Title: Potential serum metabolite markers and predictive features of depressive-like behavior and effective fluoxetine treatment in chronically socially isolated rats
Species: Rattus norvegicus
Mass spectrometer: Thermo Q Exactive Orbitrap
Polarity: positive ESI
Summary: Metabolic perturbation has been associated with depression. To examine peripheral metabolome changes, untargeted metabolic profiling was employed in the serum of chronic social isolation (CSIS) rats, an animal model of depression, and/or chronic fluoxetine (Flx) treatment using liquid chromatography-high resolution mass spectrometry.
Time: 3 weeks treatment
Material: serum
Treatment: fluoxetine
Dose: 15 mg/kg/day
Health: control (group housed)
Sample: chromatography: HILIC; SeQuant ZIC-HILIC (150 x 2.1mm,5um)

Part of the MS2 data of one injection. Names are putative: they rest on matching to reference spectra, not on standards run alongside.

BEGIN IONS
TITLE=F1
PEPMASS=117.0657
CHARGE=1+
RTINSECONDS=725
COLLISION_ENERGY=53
76.0396 100 C2H6NO2+ (loss of C2H3N)
71.0687 39
58.0656 11 C3H8N+ (loss of CHNO2)
70.0655 7
72.0810 5
END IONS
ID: Composition C4H9N2O2+; not identified further.

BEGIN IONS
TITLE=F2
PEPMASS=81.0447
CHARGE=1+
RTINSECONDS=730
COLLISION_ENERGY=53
54.0344 100 C3H4N+ (loss of HCN)
81.0449 41 precursor
53.9979 15
69.0436 4
END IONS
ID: Composition C4H5N2+; not identified further.
Structure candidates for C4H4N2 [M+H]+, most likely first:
- Pyrimidine, c1cncnc1: 0.30
- Pyrazine, c1cnccn1: 0.16
- Pyridazine, c1ccnnc1: 0.04
- other: 0.50

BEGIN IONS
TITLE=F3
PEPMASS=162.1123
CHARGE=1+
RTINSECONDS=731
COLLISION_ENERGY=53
162.1129 100 precursor
60.0812 48 C3H10N+ (loss of C4H6O3)
103.0392 39 C4H7O3+ (loss of C3H9N)
85.0287 20 C4H5O2+ (loss of C3H11NO)
102.0917 20 C5H12NO+ (loss of C2H4O2)
58.0656 18 C3H8N+ (loss of C4H8O3)
57.0338 10 C3H5O+ (loss of C4H11NO2)
59.0733 10
121.9021 3
END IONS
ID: Composition C7H16NO3+; not identified further.

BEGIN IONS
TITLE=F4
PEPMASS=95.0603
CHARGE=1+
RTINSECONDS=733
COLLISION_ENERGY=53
54.0343 100 C3H4N+ (loss of C2H3N)
55.0421 3
53.9979 2
95.0605 2 precursor
END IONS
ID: Composition C5H7N2+; not identified further.

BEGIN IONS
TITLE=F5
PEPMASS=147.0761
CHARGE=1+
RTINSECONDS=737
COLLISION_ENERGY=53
60.0448 100 C2H6NO+ (loss of C3H5NO2)
84.0447 89 C4H6NO+ (loss of CH5NO2)
64.9276 45
130.0503 22 C5H8NO3+ (loss of NH3)
56.0500 21 C3H6N+ (loss of C2H5NO3)
88.0396 17 C3H6NO2+ (loss of C2H5NO)
106.0501 17 C3H8NO3+ (loss of C2H3N)
123.9646 16
102.0553 3
147.0774 3 precursor
END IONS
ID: Composition C5H11N2O3+; not identified further.

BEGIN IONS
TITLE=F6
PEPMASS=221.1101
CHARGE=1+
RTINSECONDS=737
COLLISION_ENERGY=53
221.1113 100 precursor
90.0375 44 C3H8NS+ (loss of C9H9N)
71.9906 17 C2H2NS+ (loss of C10H15N)
105.0704 16 C8H9+ (loss of C4H8N2S)
164.0531 14 C9H10NS+ (loss of C3H7N)
73.0109 10 C3H5S+ (loss of C9H12N2)
62.0062 9 CH4NS+ (loss of C11H13N)
58.0656 8 C3H8N+ (loss of C9H9NS)
147.0920 8 C9H11N2+ (loss of C3H6S)
120.0811 8 C8H10N+ (loss of C4H7NS)
END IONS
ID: Xylazine, C12H16N2S, [M+H]+, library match (level 2). SMILES Cc1cccc(C)c1NC1=NCCCS1

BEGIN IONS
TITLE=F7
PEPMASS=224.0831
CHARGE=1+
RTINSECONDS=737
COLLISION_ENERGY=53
125.0156 100 C7H6Cl+ (loss of C5H9NO)
56.9427 40
72.9374 31
113.9637 21
91.9507 19
207.0573 18 C12H12ClO+ (loss of NH3)
129.0700 11 C10H9+ (loss of C2H6ClNO)
89.0387 11 C7H5+ (loss of C5H10ClNO)
90.9482 9
224.0847 9 precursor
END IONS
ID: Composition C12H15ClNO+; not identified further.

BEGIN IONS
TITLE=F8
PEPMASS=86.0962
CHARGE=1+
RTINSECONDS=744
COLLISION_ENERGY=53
86.0966 100 precursor
71.0732 63
58.0656 21 C3H8N+ (loss of C2H4)
56.0499 20 C3H6N+ (loss of C2H6)
69.0704 18 C5H9+ (loss of NH3)
57.0576 16
END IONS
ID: Composition C5H12N+; not identified further.

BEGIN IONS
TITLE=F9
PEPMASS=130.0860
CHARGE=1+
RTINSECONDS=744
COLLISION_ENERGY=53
84.0810 100 C5H10N+ (loss of CH2O2)
84.0445 82 C4H6NO+ (loss of C2H6O)
56.0499 38 C3H6N+ (loss of C3H6O2)
57.0703 38 C4H9+ (loss of C2H3NO2)
130.0862 24 precursor
91.9504 22
112.0757 17 C6H10NO+ (loss of H2O)
74.0967 16 C4H12N+ (loss of C2O2)
85.0284 16 C4H5O2+ (loss of C2H7N)
END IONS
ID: C6H12NO2+; most likely C6H11NO2 as [M+H]+. No structure assigned.

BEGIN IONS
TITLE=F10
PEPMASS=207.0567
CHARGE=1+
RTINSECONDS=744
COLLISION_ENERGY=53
125.0157 100 C7H6Cl+ (loss of C5H6O)
120.0813 26
207.0582 25 precursor
103.0547 18 C8H7+ (loss of C4H5ClO)
102.0466 12 C8H6+•
89.0388 12 C7H5+ (loss of C5H7ClO)
116.0626 11 C9H8+•
95.0492 10 C6H7O+ (loss of C6H5Cl)
129.0702 10 C10H9+ (loss of C2H3ClO)
128.0628 9
END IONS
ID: Formula only (level 4): ion C12H12ClO+; adduct uncertain.

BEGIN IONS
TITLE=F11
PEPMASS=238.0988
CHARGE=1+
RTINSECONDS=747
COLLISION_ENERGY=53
125.0157 100 C7H6Cl+ chlorobenzyl
238.0999 20 precursor
128.0624 10
89.0388 10 C7H5+ (loss of C6H12ClNO)
220.0893 8
115.0546 8 C9H7+ (loss of C4H10ClNO)
179.0627 8
129.0701 7 C10H9+ (loss of C3H8ClNO)
116.0624 7
163.0314 6 C10H8Cl+ (loss of C3H9NO)
END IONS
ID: Level 2: Ketamine | C13H16ClNO | [M+H]+ | CNC1(c2ccccc2Cl)CCCCC1=O

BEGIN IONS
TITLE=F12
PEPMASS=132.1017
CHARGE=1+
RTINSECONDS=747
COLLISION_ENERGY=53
86.0966 100 C5H12N+ (loss of CH2O2)
90.0554 17 C3H8NO2+ (loss of C3H6)
86.0603 16 C4H8NO+ (loss of C2H6O)
68.0499 16 C4H6N+ (loss of C2H8O2)
69.0701 15 C5H9+ (loss of CH5NO2)
END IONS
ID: C6H14NO2+; most likely C6H13NO2 as [M+H]+. No structure assigned.
Structure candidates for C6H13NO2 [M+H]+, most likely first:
- Leucine, CC(C)CC(N)C(=O)O: 0.27
- Isoleucine, CCC(C)C(N)C(=O)O: 0.07
- 2-(propylamino)propanoic acid, CCCNC(C)C(=O)O: 0.04
- other: 0.62

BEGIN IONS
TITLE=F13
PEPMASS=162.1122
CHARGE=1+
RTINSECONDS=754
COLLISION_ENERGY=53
162.1128 100 precursor
60.0812 56 C3H10N+ (loss of C4H6O3)
103.0392 47 C4H7O3+ (loss of C3H9N)
85.0287 34 C4H5O2+ (loss of C3H11NO)
102.0916 29 C5H12NO+ (loss of C2H4O2)
58.0656 22 C3H8N+ (loss of C4H8O3)
59.0734 14
57.0339 14 C3H5O+ (loss of C4H11NO2)
END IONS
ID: Composition C7H16NO3+; not identified further.

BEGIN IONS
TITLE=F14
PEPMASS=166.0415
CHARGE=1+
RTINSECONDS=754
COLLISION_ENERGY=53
125.0157 100 C7H6Cl+ (loss of C2H3N)
89.0387 31 C7H5+ (loss of C2H4ClN)
120.0807 20
98.9999 16 C5H4Cl+ (loss of C4H5N)
90.0467 16 C7H6+•
103.0547 12 C8H7+ (loss of CH2ClN)
91.9516 7
123.8356 5
95.0496 5
97.0919 4
END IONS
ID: Composition C9H9ClN+; not identified further.

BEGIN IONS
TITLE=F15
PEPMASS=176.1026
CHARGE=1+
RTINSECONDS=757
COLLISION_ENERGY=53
70.0654 100 C4H8N+ (loss of C2H6N2O3)
113.0713 22 C5H9N2O+ (loss of CH5NO2)
159.0768 18 C6H11N2O3+ (loss of NH3)
114.0556 3 C5H8NO2+ (loss of CH6N2O)
116.0713 3 C5H10NO2+ (loss of CH4N2O)
115.0867 3 C5H11N2O+ (loss of CH3NO2)
74.8853 2
67.0338 2
END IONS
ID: [M+H]+ of Citrulline (C6H13N3O3); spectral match. C(=O)(O)C(N)CCCNC(=N)O

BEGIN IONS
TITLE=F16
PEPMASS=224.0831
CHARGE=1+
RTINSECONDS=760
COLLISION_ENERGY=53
125.0156 100 C7H6Cl+ (loss of C5H9NO)
56.9427 47
72.9374 47
113.9640 22
207.0576 19 C12H12ClO+ (loss of NH3)
131.9744 15
116.0625 12 C9H8+•
115.0547 11 C9H7+ (loss of C3H8ClNO)
89.0388 11 C7H5+ (loss of C5H10ClNO)
179.0633 10 C11H12Cl+ (loss of CH3NO)
END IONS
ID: Composition C12H15ClNO+; not identified further.

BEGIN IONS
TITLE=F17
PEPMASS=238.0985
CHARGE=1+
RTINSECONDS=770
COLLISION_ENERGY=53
125.0156 100 C7H6Cl+ chlorobenzyl
238.0997 18 precursor
89.0388 10 C7H5+ (loss of C6H12ClNO)
128.0623 10
115.0545 8 C9H7+ (loss of C4H10ClNO)
220.0892 7
179.0624 7
116.0623 7
129.0701 7 C10H9+ (loss of C3H8ClNO)
163.0314 6 C10H8Cl+ (loss of C3H9NO)
END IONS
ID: C13H16ClNO, seen as [M+H]+. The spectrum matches Ketamine, CNC1(c2ccccc2Cl)CCCCC1=O (MSI level 2).

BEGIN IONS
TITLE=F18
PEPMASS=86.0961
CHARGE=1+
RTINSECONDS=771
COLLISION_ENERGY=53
86.0967 100 precursor
71.0734 61
56.0499 27 C3H6N+ (loss of C2H6)
58.0656 25 C3H8N+ (loss of C2H4)
69.0703 19 C5H9+ (loss of NH3)
57.0578 15
71.0767 14
84.0824 10
80.8842 9
END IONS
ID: Composition C5H12N+; not identified further.

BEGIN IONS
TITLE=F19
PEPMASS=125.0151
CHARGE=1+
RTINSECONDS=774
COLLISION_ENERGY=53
89.0391 100 C7H5+ (loss of HCl)
125.0160 98 precursor
84.0448 52
123.0452 48
98.9997 48 C5H4Cl+ (loss of C2H2)
END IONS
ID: Composition C7H6Cl+; not identified further. Possibly formed in the source.

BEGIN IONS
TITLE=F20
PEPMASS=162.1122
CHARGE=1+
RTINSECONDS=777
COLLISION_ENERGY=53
162.1130 100 precursor
60.0813 55 C3H10N+ (loss of C4H6O3)
103.0393 49 C4H7O3+ (loss of C3H9N)
85.0286 30 C4H5O2+ (loss of C3H11NO)
58.0656 27 C3H8N+ (loss of C4H8O3)
102.0918 19 C5H12NO+ (loss of C2H4O2)
57.0340 13 C3H5O+ (loss of C4H11NO2)
59.0733 9
54.8942 6
103.0504 6
END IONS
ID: Composition C7H16NO3+; not identified further.
